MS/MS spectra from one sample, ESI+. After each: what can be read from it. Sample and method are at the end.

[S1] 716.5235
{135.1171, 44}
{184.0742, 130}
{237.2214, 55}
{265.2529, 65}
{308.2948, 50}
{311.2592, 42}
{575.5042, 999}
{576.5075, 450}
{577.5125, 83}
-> The ion is C39H75NO8P+. Class: Glycerophospholipids. It comes off at 6.9 min.
Annotated peaks: 575.5042: C37H67O4+ | 311.2592: C19H35O3+ | 308.2948: C20H38NO+ | 265.2529: C18H33O+ | 237.2214: C16H29O+ | 184.0742: C5H15NO4P+ | 135.1171: C10H15+

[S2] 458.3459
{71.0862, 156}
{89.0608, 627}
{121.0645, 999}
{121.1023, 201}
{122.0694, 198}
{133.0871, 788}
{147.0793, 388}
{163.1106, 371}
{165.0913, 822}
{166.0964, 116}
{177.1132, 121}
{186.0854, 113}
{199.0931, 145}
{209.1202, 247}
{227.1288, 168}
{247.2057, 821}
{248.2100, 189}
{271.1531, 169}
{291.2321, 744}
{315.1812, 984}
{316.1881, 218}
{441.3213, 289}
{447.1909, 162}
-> The ion is C25H48NO6+. Class: Benzene and substituted derivatives. It comes off at 7.1 min.
Annotated peaks: 441.3213: C25H45O6+ | 315.1812: C16H27O6+ | 271.1531: C14H23O5+ | 247.2057: C17H27O+ | 227.1288: C12H19O4+ | 209.1202: C15H15N+• | 165.0913: C10H13O2+ | 121.1023: C9H13+ | 121.0645: C8H9O+ | 71.0862: C5H11+

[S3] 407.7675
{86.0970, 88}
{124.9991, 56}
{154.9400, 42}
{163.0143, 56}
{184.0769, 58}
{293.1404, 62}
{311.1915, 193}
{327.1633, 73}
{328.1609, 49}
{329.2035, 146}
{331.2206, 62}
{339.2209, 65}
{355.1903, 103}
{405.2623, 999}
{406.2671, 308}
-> Not annotated. It comes off at 7.0 min.

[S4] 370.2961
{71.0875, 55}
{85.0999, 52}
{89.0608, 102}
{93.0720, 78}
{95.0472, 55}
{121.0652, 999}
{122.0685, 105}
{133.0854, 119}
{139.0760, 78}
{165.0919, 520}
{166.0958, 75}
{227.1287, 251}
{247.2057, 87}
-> Ion C21H40NO4+, likely [M+NH4]+ of C21H36O4; structure open. Class: Phenol ethers. It comes off at 7.1 min.
Annotated peaks: 227.1287: C12H19O4+ | 165.0919: C10H13O2+ | 139.0760: C8H11O2+ | 121.0652: C8H9O+
Chance of each structure for C21H36O4 [M+NH4]+: CCCCCCC(C)(C)c1ccc(OCCOCCOCCO)cc1 (0.29) | something else (0.71)

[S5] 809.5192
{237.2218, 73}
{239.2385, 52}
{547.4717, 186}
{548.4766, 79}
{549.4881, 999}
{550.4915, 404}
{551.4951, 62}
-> Ion C41H78O13P+, likely [M+H]+ of C41H77O13P; structure open. Class: Glycerophospholipids. It comes off at 6.9 min.
Annotated peaks: 549.4881: C35H65O4+ | 547.4717: C35H63O4+ | 239.2385: C16H31O+ | 237.2218: C16H29O+

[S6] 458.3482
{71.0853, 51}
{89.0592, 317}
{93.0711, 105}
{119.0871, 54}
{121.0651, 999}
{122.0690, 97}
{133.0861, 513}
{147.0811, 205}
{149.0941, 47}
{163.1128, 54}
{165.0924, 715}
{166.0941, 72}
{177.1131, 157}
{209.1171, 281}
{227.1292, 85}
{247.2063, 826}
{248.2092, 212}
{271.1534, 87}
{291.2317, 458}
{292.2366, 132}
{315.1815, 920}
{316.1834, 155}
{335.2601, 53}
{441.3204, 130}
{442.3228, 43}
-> Ion C25H48NO6+, likely [M+NH4]+ of C25H44O6; structure open. Class: Benzene and substituted derivatives. It comes off at 7.1 min.
Annotated peaks: 441.3204: C25H45O6+ | 315.1815: C16H27O6+ | 271.1534: C14H23O5+ | 247.2063: C17H27O+ | 227.1292: C12H19O4+ | 209.1171: C12H17O3+ | 165.0924: C10H13O2+ | 163.1128: C11H15O+ | 147.0811: C10H11O+ | 121.0651: C8H9O+ | 93.0711: C7H9+ | 71.0853: C5H11+
Chance of each structure for C25H44O6 [M+NH4]+: CCCCCCC(C)(C)c1ccc(OCCOCCOCCOCCOCCO)cc1 (0.43) | CCCCCCCCCc1ccc(OCCOCCOCCOCCOCCO)cc1 (0.11) | CCCCCC(C)(CC)c1ccc(OCCOCCOCCOCCOCCO)cc1 (0.04) | CCC(C)CCC(CC)c1ccc(OCCOCCOCCOCCOCCO)cc1 (0.04) | something else (0.38)

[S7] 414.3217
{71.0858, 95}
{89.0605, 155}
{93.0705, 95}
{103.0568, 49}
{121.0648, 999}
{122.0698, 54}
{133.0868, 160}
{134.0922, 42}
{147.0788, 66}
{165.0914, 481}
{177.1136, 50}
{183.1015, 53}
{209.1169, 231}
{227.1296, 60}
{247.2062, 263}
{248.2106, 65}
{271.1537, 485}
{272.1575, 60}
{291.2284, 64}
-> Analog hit: MG 18:3 | [M+NH4]+ | delta +44.0262 | +C2H4O. So [M+NH4]+ of C23H40O5. Treat the relationship as a lead only. It comes off at 7.1 min.
Annotated peaks: 271.1537: C14H23O5+ | 227.1296: C12H19O4+ | 209.1169: C12H17O3+ | 183.1015: C10H15O3+ | 165.0914: C10H13O2+ | 121.0648: C8H9O+ | 93.0705: C7H9+ | 71.0858: C5H11+

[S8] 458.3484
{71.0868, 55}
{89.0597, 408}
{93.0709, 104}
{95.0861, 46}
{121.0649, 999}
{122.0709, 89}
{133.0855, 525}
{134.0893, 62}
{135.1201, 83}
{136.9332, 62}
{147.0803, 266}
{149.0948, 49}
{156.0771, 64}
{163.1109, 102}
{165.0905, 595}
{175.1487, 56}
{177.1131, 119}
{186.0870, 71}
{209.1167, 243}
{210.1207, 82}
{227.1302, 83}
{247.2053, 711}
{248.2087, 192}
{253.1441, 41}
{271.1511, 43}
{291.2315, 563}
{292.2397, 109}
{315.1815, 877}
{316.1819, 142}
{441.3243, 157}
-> Ion C25H48NO6+, likely [M+NH4]+ of C25H44O6; structure open. Class: Benzene and substituted derivatives. It comes off at 7.1 min.
Annotated peaks: 441.3243: C25H45O6+ | 315.1815: C16H27O6+ | 292.2397: C19H32O2+• | 247.2053: C17H27O+ | 209.1167: C12H17O3+ | 175.1487: C13H19+ | 165.0905: C10H13O2+ | 147.0803: C10H11O+ | 121.0649: C8H9O+ | 95.0861: C7H11+ | 93.0709: C7H9+ | 71.0868: C5H11+
Chance of each structure for C25H44O6 [M+NH4]+: CCCCCCC(C)(C)c1ccc(OCCOCCOCCOCCOCCO)cc1 (0.43) | CCCCCCCCCc1ccc(OCCOCCOCCOCCOCCO)cc1 (0.11) | CCCCCC(C)(CC)c1ccc(OCCOCCOCCOCCOCCO)cc1 (0.04) | CCC(C)CCC(CC)c1ccc(OCCOCCOCCOCCOCCO)cc1 (0.04) | something else (0.38)

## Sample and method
Source given for the study: food metagenome
Instrument: maXis
Preparation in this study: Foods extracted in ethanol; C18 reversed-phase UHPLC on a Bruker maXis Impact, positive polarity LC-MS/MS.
Dose: 1x dilution
Extract: ethanol
Material: food
Method: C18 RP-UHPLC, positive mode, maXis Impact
Title: FOOD Project - Plate 1
